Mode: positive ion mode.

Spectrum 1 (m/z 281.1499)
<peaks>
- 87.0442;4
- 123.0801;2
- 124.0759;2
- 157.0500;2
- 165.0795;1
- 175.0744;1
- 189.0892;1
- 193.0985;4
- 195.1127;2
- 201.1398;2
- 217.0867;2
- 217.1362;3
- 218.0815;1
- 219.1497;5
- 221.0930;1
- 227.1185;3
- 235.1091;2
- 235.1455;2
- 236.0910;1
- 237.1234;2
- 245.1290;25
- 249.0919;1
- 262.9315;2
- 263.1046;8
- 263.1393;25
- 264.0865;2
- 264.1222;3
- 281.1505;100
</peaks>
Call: Main product ions: 263.1393 C14H19N2O3+, 245.1290 C14H17N2O2+. Ion formula C14H21N2O4+; adduct and structure open. (p = 1.00). RT 2.6 min.

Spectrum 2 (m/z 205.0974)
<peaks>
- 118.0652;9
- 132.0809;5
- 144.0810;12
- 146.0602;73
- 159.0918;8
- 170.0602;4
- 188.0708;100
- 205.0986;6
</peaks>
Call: [M+H]+, C11H12N2O2, NC(Cc1c[nH]c2ccccc12)C(=O)O, Tryptophan [level 2] The spectrum does not separate it from O=C(O)CNCc1c[nH]c2ccccc12. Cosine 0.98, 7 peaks. RT 2.6 min.

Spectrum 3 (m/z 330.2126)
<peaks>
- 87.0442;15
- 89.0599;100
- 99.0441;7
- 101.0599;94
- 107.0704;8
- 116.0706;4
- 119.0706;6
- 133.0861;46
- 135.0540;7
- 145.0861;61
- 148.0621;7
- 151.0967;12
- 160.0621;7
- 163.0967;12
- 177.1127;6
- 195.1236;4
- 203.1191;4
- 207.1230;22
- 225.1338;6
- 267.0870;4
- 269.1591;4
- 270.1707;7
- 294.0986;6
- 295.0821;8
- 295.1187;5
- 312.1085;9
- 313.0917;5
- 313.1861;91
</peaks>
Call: Fragment formulas: 313.1861 C13H29O8+, 145.0861 C7H13O3+, 133.0861 C6H13O3+, 101.0599 C5H9O2+, 89.0599 C4H9O2+, 87.0442 C4H7O2+. Ion C13H32NO8+, likely [M+NH4]+ of C13H28O8; structure open. Likely class: Glycerolipids. (p = 0.98). RT 2.6 min.
Structure candidates for C13H28O8 [M+NH4]+, most likely first: OCCOCCOCCOCC(O)COCCOCCO (in silico) (0.07) | OCCOCCOCCOCCOCC(O)COCCO (in silico) (0.04) | pentaerythritol ethoxylate (3/4 EO/OH), OCCOCC(COCCO)(COCCO)COCCO (0.03) | none of these (0.86)

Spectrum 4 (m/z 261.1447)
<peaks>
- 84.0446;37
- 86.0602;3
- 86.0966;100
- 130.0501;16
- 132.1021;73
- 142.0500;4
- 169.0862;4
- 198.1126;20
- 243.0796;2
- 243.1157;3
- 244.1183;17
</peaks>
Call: gamma-Glutamylleucine, C11H20N2O5, [M+H]+, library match (level 2). SMILES CC(C)CC(NC(=O)CCC(N)C(=O)O)C(=O)O A positional isomer or stereoisomer could give the same spectrum. RT 2.7 min.

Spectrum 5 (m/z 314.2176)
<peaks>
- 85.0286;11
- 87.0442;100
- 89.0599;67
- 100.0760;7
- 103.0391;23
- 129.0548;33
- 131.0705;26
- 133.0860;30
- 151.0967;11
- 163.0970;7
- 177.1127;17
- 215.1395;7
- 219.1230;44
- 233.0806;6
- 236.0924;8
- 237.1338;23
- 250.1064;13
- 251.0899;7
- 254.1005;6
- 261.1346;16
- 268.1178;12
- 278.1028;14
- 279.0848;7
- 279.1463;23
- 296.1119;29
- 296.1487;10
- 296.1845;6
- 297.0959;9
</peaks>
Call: Ion formula C13H32NO7+; adduct and structure open. This ion alone may not settle the call. (p = 0.92). RT 2.7 min.

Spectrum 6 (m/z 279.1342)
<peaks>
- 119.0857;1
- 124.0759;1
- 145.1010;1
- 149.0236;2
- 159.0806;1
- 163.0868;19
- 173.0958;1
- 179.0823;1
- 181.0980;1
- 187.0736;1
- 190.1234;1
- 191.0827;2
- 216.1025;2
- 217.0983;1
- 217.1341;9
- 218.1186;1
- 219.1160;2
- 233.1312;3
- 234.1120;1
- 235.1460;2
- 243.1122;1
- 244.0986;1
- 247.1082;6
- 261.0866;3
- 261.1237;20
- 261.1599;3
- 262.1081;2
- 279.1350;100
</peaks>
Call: Ion formula C14H19N2O4+; adduct and structure open. (p = 0.95). RT 2.8 min.

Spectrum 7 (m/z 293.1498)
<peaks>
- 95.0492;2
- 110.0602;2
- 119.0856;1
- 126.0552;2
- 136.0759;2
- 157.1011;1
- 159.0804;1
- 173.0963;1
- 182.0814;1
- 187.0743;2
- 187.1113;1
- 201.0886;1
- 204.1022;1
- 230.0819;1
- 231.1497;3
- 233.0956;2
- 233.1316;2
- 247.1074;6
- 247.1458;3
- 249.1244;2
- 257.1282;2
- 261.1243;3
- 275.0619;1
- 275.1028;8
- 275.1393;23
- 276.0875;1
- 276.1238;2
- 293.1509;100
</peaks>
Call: Ion formula C15H21N2O4+; adduct and structure open. (p = 0.99). RT 2.8 min.

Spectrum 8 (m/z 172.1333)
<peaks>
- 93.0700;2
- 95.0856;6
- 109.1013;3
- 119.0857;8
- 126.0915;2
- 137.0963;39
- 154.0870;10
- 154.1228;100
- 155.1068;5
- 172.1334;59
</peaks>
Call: [M+H]+ of gabapentin (C9H17NO2); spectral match. NCC1(CC(=O)O)CCCCC1. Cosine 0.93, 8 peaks. RT 2.8 min.

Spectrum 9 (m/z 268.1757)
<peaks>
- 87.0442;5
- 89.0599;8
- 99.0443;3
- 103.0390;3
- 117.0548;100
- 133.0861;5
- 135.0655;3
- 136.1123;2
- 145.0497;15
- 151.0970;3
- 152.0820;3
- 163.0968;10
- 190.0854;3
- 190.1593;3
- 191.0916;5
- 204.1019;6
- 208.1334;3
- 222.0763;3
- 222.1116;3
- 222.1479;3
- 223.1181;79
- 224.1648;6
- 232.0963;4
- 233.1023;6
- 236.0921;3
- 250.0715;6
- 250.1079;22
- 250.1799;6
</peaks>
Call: Ion C11H26NO6+, likely [M+NH4]+ of C11H22O6; structure open. (p = 0.95). RT 2.8 min.
Structure candidates for C11H22O6 [M+NH4]+, most likely first: methyl 2-[2-[2-(2-ethoxyethoxy)ethoxy]ethoxy]acetate, CCOCCOCCOCCOCC(=O)OC (0.11) | none of these (0.89)

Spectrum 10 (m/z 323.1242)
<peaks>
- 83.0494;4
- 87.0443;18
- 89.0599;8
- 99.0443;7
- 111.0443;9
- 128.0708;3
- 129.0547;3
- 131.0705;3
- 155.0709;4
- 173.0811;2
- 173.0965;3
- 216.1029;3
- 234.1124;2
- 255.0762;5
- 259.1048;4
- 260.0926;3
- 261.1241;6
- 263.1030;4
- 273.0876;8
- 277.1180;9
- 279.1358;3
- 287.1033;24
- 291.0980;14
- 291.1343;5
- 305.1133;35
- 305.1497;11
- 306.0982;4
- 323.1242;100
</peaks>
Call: Ion formula C15H19N2O6+; adduct and structure open. (p = 1.00). RT 2.8 min.

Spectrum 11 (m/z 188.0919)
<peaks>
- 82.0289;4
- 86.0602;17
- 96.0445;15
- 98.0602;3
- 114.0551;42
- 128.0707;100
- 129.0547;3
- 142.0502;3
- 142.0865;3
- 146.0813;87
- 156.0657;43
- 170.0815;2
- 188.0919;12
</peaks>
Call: Peaks explained: 146.0813 C6H12NO3+, 128.0707 C6H10NO2+. Ion C8H14NO4+, likely [M+H]+ of C8H13NO4; structure open. (p = 0.89). RT 2.9 min.
Structure candidates for C8H13NO4 [M+H]+, most likely first: methyl (2S,4R)-1-acetyl-4-hydroxypyrrolidine-2-carboxylate, COC(=O)C1CC(O)CN1C(C)=O (0.09) | methyl (Z)-2-acetamido-4-methoxybut-2-enoate, COCC=C(NC(C)=O)C(=O)OC (0.06) | none of these (0.85)

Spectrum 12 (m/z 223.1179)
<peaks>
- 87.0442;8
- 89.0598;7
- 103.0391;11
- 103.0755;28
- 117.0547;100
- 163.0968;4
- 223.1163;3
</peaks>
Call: Ion formula C9H19O6+; adduct and structure open. (p = 1.00). RT 2.9 min.

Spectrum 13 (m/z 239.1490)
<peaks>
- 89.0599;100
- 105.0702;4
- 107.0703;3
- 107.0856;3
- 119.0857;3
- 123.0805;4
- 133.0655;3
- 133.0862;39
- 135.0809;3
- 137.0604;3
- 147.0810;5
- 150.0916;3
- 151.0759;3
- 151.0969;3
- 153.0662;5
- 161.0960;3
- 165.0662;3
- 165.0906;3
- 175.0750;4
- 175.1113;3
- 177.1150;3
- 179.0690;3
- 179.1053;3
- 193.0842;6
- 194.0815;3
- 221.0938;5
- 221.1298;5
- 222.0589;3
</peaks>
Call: Main product ions: 133.0862 C6H13O3+, 89.0599 C4H9O2+. Ion C10H23O6+, likely [M+H]+ of C10H22O6; structure open. (p = 0.96). RT 2.9 min.
Structure candidates for C10H22O6 [M+H]+, most likely first: pentaethylene glycol, OCCOCCOCCOCCOCCO (0.43) | none of these (0.57)

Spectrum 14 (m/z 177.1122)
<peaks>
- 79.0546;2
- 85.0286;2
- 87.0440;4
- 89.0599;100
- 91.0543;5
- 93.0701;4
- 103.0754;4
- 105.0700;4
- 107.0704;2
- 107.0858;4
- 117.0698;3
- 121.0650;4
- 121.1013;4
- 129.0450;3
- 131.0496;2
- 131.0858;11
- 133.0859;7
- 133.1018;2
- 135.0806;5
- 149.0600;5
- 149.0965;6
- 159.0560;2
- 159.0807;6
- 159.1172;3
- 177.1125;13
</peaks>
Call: Ion formula C8H17O4+; adduct and structure open. (p = 1.00). RT 2.9 min.

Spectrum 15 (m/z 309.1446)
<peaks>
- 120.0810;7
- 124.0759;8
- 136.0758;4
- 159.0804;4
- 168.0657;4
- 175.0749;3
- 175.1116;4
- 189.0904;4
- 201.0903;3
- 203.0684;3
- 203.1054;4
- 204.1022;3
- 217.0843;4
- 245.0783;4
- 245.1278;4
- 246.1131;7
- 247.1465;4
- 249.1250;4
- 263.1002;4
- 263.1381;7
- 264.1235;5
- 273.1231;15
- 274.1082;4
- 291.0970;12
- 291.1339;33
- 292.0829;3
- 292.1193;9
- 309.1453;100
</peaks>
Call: Ion formula C15H21N2O5+; adduct and structure open. (p = 0.99). RT 2.9 min.

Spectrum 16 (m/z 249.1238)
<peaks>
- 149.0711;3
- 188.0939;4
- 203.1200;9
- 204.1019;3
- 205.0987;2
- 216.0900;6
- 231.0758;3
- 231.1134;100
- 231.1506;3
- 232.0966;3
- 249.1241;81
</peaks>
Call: Ion C13H17N2O3+, likely [M+H]+ of C13H16N2O3; structure open. (p = 0.71). RT 3.1 min.
Structure candidates for C13H16N2O3 [M+H]+, most likely first: CC1=C(N2CC2)C(=O)C(CCO)=C(N2CC2)C1=O (0.07) | Cc1c(CO)c2c(n1C)C(=O)C=C(N(C)C)C2=O (0.07) | none of these (0.86)

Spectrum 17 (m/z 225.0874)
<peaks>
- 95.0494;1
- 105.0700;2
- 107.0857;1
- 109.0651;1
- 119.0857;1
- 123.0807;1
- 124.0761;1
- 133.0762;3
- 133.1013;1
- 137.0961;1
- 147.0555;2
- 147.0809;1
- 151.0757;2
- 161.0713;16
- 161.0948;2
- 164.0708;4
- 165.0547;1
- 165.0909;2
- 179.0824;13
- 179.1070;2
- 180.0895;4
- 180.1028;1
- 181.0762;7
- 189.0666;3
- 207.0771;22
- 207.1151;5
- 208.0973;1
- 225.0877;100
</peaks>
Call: Peaks explained: 207.0771 C10H11N2O3+, 179.0824 C9H11N2O2+, 161.0713 C9H9N2O+. Ion C10H13N2O4+, likely [M+H]+ of C10H12N2O4; structure open. (p = 0.93). RT 3.1 min.

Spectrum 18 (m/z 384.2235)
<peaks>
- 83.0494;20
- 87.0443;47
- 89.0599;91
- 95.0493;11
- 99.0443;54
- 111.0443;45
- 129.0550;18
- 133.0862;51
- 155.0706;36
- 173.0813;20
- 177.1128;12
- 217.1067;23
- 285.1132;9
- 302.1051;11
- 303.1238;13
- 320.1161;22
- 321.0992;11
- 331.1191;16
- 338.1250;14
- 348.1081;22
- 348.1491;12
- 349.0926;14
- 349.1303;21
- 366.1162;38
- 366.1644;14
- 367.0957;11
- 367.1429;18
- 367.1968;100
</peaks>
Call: Main product ions: 367.1968 C16H31O9+, 99.0443 C5H7O2+, 89.0599 C4H9O2+. Ion C16H34NO9+, likely [M+NH4]+ of C16H30O9; structure open. (p = 0.92). RT 3.2 min.
Structure candidates for C16H30O9 [M+NH4]+, most likely first: OCCOCCOCCOCCOCCOC1COC2C(O)COC12 (in silico) (0.17) | none of these (0.83)

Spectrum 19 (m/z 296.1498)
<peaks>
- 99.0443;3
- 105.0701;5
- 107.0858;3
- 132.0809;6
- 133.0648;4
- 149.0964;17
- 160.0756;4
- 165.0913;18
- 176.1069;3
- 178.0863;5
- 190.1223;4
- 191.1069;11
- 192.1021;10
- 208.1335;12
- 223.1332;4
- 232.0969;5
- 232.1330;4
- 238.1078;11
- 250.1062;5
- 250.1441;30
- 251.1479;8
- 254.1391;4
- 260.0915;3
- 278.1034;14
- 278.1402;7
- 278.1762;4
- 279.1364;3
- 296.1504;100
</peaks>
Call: Ion C15H22NO5+, likely [M+H]+ of C15H21NO5; structure open. (p = 0.89). RT 3.2 min.

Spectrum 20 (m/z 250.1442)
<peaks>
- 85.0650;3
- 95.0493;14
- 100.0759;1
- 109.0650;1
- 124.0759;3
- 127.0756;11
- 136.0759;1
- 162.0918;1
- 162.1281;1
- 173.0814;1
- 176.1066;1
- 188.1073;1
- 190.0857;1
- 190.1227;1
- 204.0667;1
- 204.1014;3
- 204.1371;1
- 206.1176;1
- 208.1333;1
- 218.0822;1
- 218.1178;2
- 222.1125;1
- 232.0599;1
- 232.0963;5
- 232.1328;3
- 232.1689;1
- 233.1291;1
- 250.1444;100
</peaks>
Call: Peaks explained: 204.1014 C12H14NO2+, 127.0756 C7H11O2+, 124.0759 C7H10NO+, 95.0493 C6H7O+. Ion formula C14H20NO3+; adduct and structure open. (p = 0.99). RT 3.2 min.

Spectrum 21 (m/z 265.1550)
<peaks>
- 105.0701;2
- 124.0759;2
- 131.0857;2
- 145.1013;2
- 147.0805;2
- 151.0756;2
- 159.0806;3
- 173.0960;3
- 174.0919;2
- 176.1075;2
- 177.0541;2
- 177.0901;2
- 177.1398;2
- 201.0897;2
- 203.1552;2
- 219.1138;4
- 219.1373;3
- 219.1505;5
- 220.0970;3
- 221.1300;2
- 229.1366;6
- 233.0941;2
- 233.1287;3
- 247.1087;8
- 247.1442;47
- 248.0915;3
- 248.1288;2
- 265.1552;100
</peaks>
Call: Ion formula C14H21N2O3+; adduct and structure open. (p = 1.00). RT 3.3 min.

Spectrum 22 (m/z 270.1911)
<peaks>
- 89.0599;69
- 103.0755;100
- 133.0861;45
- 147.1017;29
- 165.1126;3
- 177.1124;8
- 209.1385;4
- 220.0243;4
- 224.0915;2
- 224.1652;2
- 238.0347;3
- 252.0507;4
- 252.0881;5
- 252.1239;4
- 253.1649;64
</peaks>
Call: Main product ions: 253.1649 C11H25O6+, 133.0861 C6H13O3+, 103.0755 C5H11O2+, 89.0599 C4H9O2+. C11H24O6, seen as [M+NH4]+; assigned to 2,5,8,11,14-Pentaoxahexadecan-16-ol, COCCOCCOCCOCCOCCO. (p = 0.95). RT 3.3 min.
Structure candidates for C11H24O6 [M+NH4]+, most likely first: 2,5,8,11,14-Pentaoxahexadecan-16-ol, COCCOCCOCCOCCOCCO (0.95) | none of these (0.05)

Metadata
Source given for the study: environmental samples
Mass spectrometer: Q Exactive
Material: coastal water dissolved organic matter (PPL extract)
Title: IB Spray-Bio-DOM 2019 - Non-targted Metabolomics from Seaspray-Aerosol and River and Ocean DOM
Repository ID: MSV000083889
